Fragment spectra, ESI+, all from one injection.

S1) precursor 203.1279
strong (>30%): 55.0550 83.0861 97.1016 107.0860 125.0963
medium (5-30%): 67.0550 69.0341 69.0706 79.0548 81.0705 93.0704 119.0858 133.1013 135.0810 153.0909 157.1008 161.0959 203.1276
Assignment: Composition C10H19O4+; not identified further. May be an in-source fragment. It comes off at 513 s.
Peaks:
- 55.0550: C4H7+
- 67.0550: C5H7+
- 69.0341: C4H5O+
- 69.0706: C5H9+
- 79.0548: C6H7+
- 81.0705: C6H9+
- 83.0861: C6H11+
- 93.0704: C7H9+
- 97.1016: C7H13+
- 107.0860: C8H11+ (C2H8O4 lost)
- 119.0858: C9H11+ (CH8O4 lost)
- 125.0963: C8H13O+ (C2H6O3 lost)
- 135.0810: C9H11O+ (CH8O3 lost)
- 153.0909: C9H13O2+ (CH6O2 lost)
- 203.1276: C10H19O4+ (precursor)

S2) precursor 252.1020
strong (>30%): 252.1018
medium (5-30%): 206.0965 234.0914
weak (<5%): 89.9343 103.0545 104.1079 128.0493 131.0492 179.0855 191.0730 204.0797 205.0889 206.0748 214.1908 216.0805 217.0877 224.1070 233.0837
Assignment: Likely formula C16H13NO2 ([M+H]+, ion C16H14NO2+). It comes off at 533 s.
Peaks:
- 128.0493: C9H6N+
- 131.0492: C9H7O+
- 179.0855: C14H11+ (C2H3NO2 lost)
- 206.0965: C15H12N+ (CH2O2 lost)
- 233.0837: C16H11NO+•
- 234.0914: C16H12NO+ (H2O lost)
- 252.1018: C16H14NO2+ (precursor)

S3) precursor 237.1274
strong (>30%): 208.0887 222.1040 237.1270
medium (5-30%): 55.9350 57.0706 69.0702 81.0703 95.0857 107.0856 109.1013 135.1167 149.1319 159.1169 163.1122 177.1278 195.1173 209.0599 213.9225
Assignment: Composition C17H17O+; not identified further. It comes off at 558 s.
Peaks:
- 57.0706: C4H9+
- 69.0702: C5H9+
- 81.0703: C6H9+
- 95.0857: C7H11+
- 107.0856: C8H11+
- 195.1173: C15H15+ (C2H2O lost)
- 208.0887: C15H12O+•
- 222.1040: C16H14O+•
- 237.1270: C17H17O+ (precursor)

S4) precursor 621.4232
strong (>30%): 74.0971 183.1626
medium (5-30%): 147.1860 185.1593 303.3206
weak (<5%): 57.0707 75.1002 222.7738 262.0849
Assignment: Unassigned. It comes off at 560 s.

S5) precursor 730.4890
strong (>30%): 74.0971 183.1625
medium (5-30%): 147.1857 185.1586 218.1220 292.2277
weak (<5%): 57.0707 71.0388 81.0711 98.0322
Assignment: No annotation. It comes off at 566 s.

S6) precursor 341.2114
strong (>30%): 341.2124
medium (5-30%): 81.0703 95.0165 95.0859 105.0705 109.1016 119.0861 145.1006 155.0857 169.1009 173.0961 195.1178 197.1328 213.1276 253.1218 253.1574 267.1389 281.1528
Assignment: Composition C22H29O3+; not identified further. It comes off at 568 s.
Peaks:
- 81.0703: C6H9+
- 95.0859: C7H11+
- 105.0705: C8H9+
- 109.1016: C8H13+
- 119.0861: C9H11+
- 155.0857: C12H11+
- 169.1009: C13H13+
- 173.0961: C12H13O+
- 195.1178: C15H15+
- 197.1328: C15H17+
- 213.1276: C15H17O+
- 267.1389: C18H19O2+ (C4H10O lost)
- 341.2124: C22H29O3+ (precursor)

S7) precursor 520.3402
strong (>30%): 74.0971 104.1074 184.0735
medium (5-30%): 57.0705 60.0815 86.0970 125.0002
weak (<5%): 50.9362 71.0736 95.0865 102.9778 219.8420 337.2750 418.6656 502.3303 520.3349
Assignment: Fragments are those of a lysophosphatidylcholine. Mass fits LPC 18:2, C26H50NO7P, as [M+H]+. It comes off at 576 s.
Peaks:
- 57.0705: C4H9+
- 60.0815: C3H10N+
- 74.0971: C4H12N+
- 86.0970: C5H12N+
- 104.1074: C5H14NO+
- 125.0002: C2H6O4P+
- 184.0735: C5H15NO4P+

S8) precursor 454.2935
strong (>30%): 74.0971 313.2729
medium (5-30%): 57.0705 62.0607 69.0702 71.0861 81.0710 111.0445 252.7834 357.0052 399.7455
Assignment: Level 3: LPE 16:0 | C21H44NO7P | [M+H]+. It comes off at 585 s.
Peaks:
- 57.0705: C4H9+
- 62.0607: C2H8NO+
- 69.0702: C5H9+
- 71.0861: C5H11+
- 74.0971: C4H12N+
- 81.0710: C6H9+
- 111.0445: C6H7O2+

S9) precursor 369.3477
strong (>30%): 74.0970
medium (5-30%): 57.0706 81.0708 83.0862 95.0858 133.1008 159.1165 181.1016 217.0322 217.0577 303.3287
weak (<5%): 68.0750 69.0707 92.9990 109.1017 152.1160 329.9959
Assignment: Composition C22H45N2O2+; not identified further. It comes off at 593 s.
Peaks:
- 57.0706: C4H9+
- 69.0707: C5H9+
- 74.0970: C4H12N+
- 81.0708: C6H9+
- 83.0862: C6H11+
- 95.0858: C7H11+
- 109.1017: C8H13+
- 133.1008: C10H13+
- 159.1165: C12H15+

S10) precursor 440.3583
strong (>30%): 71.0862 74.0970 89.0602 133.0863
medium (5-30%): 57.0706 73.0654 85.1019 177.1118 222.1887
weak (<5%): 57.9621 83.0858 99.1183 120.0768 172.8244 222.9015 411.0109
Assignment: Composition C22H50NO7+; not identified further. It comes off at 595 s.
Peaks:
- 57.0706: C4H9+
- 71.0862: C5H11+
- 73.0654: C4H9O+
- 83.0858: C6H11+
- 85.1019: C6H13+
- 89.0602: C4H9O2+
- 133.0863: C6H13O3+
- 177.1118: C8H17O4+

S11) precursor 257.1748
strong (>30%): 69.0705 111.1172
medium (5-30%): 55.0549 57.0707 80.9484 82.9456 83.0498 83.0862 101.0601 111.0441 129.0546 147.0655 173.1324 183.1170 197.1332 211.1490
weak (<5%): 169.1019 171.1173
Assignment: Composition C14H25O4+; not identified further. It comes off at 596 s.
Structure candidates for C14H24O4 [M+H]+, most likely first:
- 6-[(Z)-oct-3-enoxy]-6-oxohexanoic acid, CCCCC=CCCOC(=O)CCCCC(=O)O (0.08)
- 1,8-dioxacyclohexadecane-2,7-dione, O=C1CCCCC(=O)OCCCCCCCCO1 (0.04)
- something else (0.88)
Peaks:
- 55.0549: C4H7+
- 57.0707: C4H9+
- 69.0705: C5H9+
- 83.0498: C5H7O+
- 83.0862: C6H11+
- 101.0601: C5H9O2+
- 111.0441: C6H7O2+
- 111.1172: C8H15+
- 129.0546: C6H9O3+
- 147.0655: C6H11O4+
- 173.1324: C13H17+ (CH8O4 lost)

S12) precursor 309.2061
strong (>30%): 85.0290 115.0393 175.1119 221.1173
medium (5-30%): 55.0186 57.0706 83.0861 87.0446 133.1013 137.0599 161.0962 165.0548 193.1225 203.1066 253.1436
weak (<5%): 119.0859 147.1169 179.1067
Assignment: Likely formula C18H28O4 ([M+H]+, ion C18H29O4+). It comes off at 597 s.
Peaks:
- 55.0186: C3H3O+
- 57.0706: C4H9+
- 83.0861: C6H11+
- 85.0290: C4H5O2+
- 87.0446: C4H7O2+
- 115.0393: C5H7O3+
- 133.1013: C10H13+
- 137.0599: C8H9O2+
- 161.0962: C11H13O+
- 165.0548: C9H9O3+
- 175.1119: C12H15O+
- 179.1067: C11H15O2+
- 193.1225: C12H17O2+
- 221.1173: C13H17O3+ (C5H12O lost)
- 253.1436: C14H21O4+ (C4H8 lost)

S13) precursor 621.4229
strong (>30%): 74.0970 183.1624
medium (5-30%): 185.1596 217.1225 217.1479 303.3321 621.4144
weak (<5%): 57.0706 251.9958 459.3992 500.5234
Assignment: Unknown. It comes off at 600 s.

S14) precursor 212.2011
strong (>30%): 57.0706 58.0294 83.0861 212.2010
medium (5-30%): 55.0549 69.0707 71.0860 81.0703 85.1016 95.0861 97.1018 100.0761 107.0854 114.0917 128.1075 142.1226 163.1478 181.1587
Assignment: Composition C13H26NO+; not identified further. It comes off at 600 s.
Peaks:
- 55.0549: C4H7+
- 57.0706: C4H9+
- 58.0294: C2H4NO+
- 69.0707: C5H9+
- 71.0860: C5H11+
- 81.0703: C6H9+
- 83.0861: C6H11+
- 85.1016: C6H13+
- 95.0861: C7H11+
- 97.1018: C7H13+
- 100.0761: C5H10NO+
- 107.0854: C8H11+
- 114.0917: C6H12NO+ (C7H14 lost)
- 128.1075: C7H14NO+ (C6H12 lost)
- 142.1226: C8H16NO+ (C5H10 lost)
- 163.1478: C12H19+ (CH7NO lost)
- 181.1587: C12H21O+ (CH5N lost)
- 212.2010: C13H26NO+ (precursor)

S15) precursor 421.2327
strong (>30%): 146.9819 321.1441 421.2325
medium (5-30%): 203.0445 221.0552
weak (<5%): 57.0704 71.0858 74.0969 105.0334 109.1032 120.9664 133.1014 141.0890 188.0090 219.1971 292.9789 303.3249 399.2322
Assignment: Likely formula C18H39O7P ([M+Na]+, ion C18H39NaO7P+). It comes off at 604 s.
Structure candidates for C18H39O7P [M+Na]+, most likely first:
- Tri(butoxyethyl)phosphate, CCCCOCCOP(=O)(OCCOCCCC)OCCOCCCC (0.17)
- something else (0.83)
Peaks:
- 105.0334: C7H5O+
- 141.0890: C6H14NaO2+
- 146.9819: C2H5NaO4P+
- 203.0445: C6H13NaO4P+
- 219.1971: C12H27O3+
- 221.0552: C6H15NaO5P+
- 321.1441: C12H27NaO6P+
- 421.2325: C18H39NaO7P+ (precursor)

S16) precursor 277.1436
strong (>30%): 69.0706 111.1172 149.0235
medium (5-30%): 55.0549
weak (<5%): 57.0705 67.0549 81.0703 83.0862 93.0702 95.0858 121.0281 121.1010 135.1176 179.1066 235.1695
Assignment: Composition C16H21O4+; not identified further. It comes off at 612 s.
Peaks:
- 55.0549: C4H7+
- 69.0706: C5H9+
- 83.0862: C6H11+
- 111.1172: C8H15+
- 149.0235: C8H5O3+

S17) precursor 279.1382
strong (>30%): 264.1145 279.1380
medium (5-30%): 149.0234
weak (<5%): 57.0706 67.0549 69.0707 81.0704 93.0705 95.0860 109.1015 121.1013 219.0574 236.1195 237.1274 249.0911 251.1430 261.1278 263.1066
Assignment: Composition C19H19O2+; not identified further. It comes off at 617 s.
Peaks:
- 57.0706: C4H9+
- 251.1430: C18H19O+ (CO lost)
- 264.1145: C18H16O2+•
- 279.1380: C19H19O2+ (precursor)

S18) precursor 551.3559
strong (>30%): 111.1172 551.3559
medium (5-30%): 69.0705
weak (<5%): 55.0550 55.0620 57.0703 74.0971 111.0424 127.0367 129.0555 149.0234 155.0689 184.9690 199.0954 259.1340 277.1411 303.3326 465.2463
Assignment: Likely formula C29H52O8 ([M+Na]+, ion C29H52NaO8+). Another ion of the same compound would help confirm this. It comes off at 619 s.
Peaks:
- 55.0550: C4H7+
- 69.0705: C5H9+
- 111.0424: C4H8NaO2+
- 111.1172: C8H15+
- 127.0367: C4H8NaO3+
- 129.0555: C6H9O3+
- 149.0234: C8H5O3+
- 199.0954: C8H16NaO4+
- 259.1340: C16H19O3+
- 277.1411: C14H22NaO4+
- 465.2463: C23H38NaO8+ (C6H14 lost)
- 551.3559: C29H52NaO8+ (precursor)

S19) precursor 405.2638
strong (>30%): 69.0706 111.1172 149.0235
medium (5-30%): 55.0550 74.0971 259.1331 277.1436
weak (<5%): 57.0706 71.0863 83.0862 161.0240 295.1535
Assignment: Composition C24H37O5+; not identified further. It comes off at 620 s.
Peaks:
- 55.0550: C4H7+
- 69.0706: C5H9+
- 83.0862: C6H11+
- 111.1172: C8H15+
- 149.0235: C8H5O3+
- 259.1331: C16H19O3+
- 277.1436: C16H21O4+

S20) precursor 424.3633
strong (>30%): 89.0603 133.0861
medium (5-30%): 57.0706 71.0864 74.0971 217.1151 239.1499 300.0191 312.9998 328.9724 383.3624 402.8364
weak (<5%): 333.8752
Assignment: Composition C22H50NO6+; not identified further. It comes off at 626 s.
Peaks:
- 57.0706: C4H9+
- 71.0864: C5H11+
- 239.1499: C10H23O6+

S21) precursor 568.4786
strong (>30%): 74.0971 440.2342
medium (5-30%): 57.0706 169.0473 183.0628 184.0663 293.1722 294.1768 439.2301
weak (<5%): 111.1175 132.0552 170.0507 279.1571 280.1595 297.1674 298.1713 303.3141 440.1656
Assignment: No confident match or formula. It comes off at 629 s.

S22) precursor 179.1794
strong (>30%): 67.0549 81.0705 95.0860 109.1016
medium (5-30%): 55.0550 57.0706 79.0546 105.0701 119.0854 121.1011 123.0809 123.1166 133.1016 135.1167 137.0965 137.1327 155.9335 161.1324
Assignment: Composition C13H23+; not identified further. It comes off at 634 s.
Peaks:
- 55.0550: C4H7+
- 57.0706: C4H9+
- 67.0549: C5H7+
- 79.0546: C6H7+
- 81.0705: C6H9+ (C7H14 lost)
- 95.0860: C7H11+ (C6H12 lost)
- 109.1016: C8H13+ (C5H10 lost)
- 121.1011: C9H13+ (C4H10 lost)
- 123.1166: C9H15+ (C4H8 lost)
- 135.1167: C10H15+ (C3H8 lost)
- 137.1327: C10H17+ (C3H6 lost)

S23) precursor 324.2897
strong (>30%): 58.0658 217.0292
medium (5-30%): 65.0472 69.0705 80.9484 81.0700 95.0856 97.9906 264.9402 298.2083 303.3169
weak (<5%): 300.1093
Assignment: Composition C20H38NO2+; not identified further. It comes off at 638 s.
Peaks:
- 58.0658: C3H8N+
- 69.0705: C5H9+
- 81.0700: C6H9+
- 95.0856: C7H11+

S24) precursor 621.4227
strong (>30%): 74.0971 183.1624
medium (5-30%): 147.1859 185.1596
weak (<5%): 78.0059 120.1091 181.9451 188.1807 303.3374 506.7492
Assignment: Unknown. It comes off at 641 s.

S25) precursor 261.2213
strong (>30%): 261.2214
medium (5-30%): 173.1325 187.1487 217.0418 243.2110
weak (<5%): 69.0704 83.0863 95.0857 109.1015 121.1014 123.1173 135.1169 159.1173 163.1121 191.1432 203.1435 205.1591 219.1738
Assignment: Composition C18H29O+; not identified further. It comes off at 643 s.
Peaks:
- 69.0704: C5H9+
- 83.0863: C6H11+
- 95.0857: C7H11+
- 109.1015: C8H13+
- 121.1014: C9H13+
- 123.1173: C9H15+
- 135.1169: C10H15+
- 159.1173: C12H15+
- 163.1121: C11H15O+ (C7H14 lost)
- 173.1325: C13H17+ (C5H12O lost)
- 187.1487: C14H19+ (C4H10O lost)
- 191.1432: C13H19O+ (C5H10 lost)
- 203.1435: C14H19O+ (C4H10 lost)
- 205.1591: C14H21O+ (C4H8 lost)
- 243.2110: C18H27+ (H2O lost)
- 261.2214: C18H29O+ (precursor)

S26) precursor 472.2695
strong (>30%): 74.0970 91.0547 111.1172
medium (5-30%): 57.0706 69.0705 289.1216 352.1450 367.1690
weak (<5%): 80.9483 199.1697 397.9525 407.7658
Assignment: Composition C27H38NO6+; not identified further. Likely class: Benzene and substituted derivatives. It comes off at 644 s.
Peaks:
- 57.0706: C4H9+
- 69.0705: C5H9+
- 91.0547: C7H7+
- 111.1172: C8H15+
- 199.1697: C12H23O2+

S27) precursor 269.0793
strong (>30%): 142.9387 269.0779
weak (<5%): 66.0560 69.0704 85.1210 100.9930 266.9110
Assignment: Unassigned. It comes off at 644 s.

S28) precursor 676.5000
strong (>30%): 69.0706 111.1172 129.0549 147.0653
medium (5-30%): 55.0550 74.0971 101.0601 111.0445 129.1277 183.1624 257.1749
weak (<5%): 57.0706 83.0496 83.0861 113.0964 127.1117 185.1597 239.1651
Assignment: Likely formula C36H66O10 ([M+NH4]+, ion C36H70NO10+). It comes off at 649 s.
Peaks:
- 55.0550: C4H7+
- 69.0706: C5H9+
- 101.0601: C5H9O2+
- 111.0445: C6H7O2+
- 111.1172: C8H15+
- 127.1117: C8H15O+
- 129.0549: C6H9O3+
- 129.1277: C8H17O+
- 147.0653: C6H11O4+
- 257.1749: C14H25O4+

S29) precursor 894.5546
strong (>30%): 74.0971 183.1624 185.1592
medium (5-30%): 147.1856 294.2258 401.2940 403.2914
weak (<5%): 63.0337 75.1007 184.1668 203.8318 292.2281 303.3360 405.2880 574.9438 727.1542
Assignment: Unknown. It comes off at 654 s.

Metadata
Source given for the study: environmental samples
MS platform: Q Exactive HF
Preparation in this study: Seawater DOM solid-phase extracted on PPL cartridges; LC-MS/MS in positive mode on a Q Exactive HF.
Material: seawater dissolved organic matter
Extract: PPL solid-phase extraction
Method: LC-MS/MS positive mode, Q Exactive HF
Setting: ocean cast 43
Study: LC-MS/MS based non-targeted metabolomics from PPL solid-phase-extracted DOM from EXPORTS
